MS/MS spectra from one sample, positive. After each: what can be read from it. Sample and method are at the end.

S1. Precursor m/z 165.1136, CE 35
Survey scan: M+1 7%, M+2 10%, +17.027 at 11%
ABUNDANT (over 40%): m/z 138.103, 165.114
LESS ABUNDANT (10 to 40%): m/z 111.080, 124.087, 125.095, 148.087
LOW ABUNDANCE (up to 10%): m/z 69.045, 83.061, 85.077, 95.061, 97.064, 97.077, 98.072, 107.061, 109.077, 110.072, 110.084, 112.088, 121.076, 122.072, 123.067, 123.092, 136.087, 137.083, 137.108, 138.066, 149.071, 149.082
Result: Composition C8H13N4+; not identified further. Confidence 1.00. RT 0.6 min.

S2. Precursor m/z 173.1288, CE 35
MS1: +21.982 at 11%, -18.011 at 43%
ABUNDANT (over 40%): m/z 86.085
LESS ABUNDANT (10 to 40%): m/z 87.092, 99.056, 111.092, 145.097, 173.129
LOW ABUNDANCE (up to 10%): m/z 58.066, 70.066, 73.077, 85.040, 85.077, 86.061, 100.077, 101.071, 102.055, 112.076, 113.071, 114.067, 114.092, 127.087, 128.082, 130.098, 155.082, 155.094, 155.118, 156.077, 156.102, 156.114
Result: Ion C8H17N2O2+, likely [M+H]+ of C8H16N2O2; structure open. Confidence 0.82. RT 0.6 min.

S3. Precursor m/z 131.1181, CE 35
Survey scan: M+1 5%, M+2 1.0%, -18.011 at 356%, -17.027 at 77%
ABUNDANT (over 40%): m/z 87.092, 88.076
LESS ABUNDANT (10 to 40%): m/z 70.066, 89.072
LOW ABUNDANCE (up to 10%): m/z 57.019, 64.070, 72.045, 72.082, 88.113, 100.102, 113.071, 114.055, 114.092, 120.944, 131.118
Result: Ion C6H15N2O+, likely [M+H]+ of C6H14N2O; structure open. Confidence 0.84. RT 0.6 min.

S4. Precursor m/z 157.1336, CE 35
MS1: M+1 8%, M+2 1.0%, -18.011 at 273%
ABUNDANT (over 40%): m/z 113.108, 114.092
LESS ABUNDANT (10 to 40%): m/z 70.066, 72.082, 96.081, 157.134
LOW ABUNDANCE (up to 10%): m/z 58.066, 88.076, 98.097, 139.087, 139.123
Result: Ion C8H17N2O+, likely [M+H]+ of C8H16N2O; structure open. Confidence 0.85. RT 0.6 min.

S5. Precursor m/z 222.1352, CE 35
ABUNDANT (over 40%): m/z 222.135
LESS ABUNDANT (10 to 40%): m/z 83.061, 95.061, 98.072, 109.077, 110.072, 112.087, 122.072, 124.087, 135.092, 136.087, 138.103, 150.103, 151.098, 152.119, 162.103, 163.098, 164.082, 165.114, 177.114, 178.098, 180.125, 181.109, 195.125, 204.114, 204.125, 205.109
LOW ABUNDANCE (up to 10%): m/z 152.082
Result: Composition C10H16N5O+; not identified further. Another ion of the same compound would help confirm this. Confidence 0.97. RT 0.6 min.

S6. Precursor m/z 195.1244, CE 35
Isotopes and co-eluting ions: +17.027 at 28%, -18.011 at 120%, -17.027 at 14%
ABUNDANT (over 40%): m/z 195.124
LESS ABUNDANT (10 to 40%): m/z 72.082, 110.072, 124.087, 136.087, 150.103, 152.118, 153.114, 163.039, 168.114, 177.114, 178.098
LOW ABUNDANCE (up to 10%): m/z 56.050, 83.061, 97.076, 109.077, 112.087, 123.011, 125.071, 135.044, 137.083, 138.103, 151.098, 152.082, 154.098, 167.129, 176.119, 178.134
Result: Best ion formula, uncertain: C9H15N4O+. Confidence 0.59. RT 0.6 min.

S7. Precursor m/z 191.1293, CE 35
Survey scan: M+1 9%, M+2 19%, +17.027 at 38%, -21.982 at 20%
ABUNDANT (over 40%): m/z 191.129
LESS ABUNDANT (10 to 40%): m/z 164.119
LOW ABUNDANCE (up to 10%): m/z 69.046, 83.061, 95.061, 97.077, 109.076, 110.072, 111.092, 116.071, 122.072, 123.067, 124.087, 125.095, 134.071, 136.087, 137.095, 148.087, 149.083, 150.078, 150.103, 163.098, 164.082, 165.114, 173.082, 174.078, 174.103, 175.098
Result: Best ion formula, uncertain: C10H15N4+. Confidence 0.78. RT 0.6 min.

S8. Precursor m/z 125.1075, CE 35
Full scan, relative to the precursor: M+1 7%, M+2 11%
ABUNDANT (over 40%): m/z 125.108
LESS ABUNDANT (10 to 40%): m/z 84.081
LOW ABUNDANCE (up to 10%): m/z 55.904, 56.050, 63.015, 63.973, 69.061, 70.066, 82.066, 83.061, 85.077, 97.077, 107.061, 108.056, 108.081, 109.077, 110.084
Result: Composition C7H13N2+; not identified further. Confidence 0.96. RT 0.6 min.

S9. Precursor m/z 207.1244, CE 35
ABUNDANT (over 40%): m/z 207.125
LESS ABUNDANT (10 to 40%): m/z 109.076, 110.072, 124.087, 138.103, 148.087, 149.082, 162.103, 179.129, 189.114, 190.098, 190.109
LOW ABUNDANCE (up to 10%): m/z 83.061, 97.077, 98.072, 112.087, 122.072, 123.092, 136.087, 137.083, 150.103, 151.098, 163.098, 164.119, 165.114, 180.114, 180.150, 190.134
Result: Composition C10H15N4O+; not identified further. Another ion of the same compound would help confirm this. Confidence 0.94. RT 0.6 min.

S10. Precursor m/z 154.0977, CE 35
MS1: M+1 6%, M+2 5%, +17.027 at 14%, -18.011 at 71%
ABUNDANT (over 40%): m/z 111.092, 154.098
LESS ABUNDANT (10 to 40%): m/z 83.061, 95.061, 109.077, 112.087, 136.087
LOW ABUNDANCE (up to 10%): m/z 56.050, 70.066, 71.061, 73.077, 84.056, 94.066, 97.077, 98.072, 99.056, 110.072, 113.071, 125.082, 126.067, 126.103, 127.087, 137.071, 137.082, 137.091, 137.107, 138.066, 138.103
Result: Composition C7H12N3O+; not identified further. Confidence 1.00. RT 0.6 min.

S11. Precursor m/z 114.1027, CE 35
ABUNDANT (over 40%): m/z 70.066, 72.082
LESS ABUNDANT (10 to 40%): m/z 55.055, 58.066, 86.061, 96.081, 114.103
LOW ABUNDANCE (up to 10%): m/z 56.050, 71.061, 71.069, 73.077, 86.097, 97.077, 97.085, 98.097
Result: Composition C5H12N3+; not identified further. Confidence 1.00. RT 0.5 min.

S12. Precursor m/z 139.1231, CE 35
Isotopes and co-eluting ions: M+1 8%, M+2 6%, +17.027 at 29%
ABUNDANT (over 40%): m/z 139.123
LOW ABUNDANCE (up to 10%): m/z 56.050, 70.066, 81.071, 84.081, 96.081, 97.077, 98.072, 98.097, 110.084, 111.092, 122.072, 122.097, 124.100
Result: Composition C8H15N2+; not identified further. Confidence 0.99. RT 0.6 min.

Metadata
Source: Bacteroides fragilis
MS platform: Thermo Q-Exactive HF
Strain: ATCC 25285
Material: microbial cells
Treatment: 13C-labelled inulin tracer
Time: 24 h
Method: HILIC-HRMS
Sample: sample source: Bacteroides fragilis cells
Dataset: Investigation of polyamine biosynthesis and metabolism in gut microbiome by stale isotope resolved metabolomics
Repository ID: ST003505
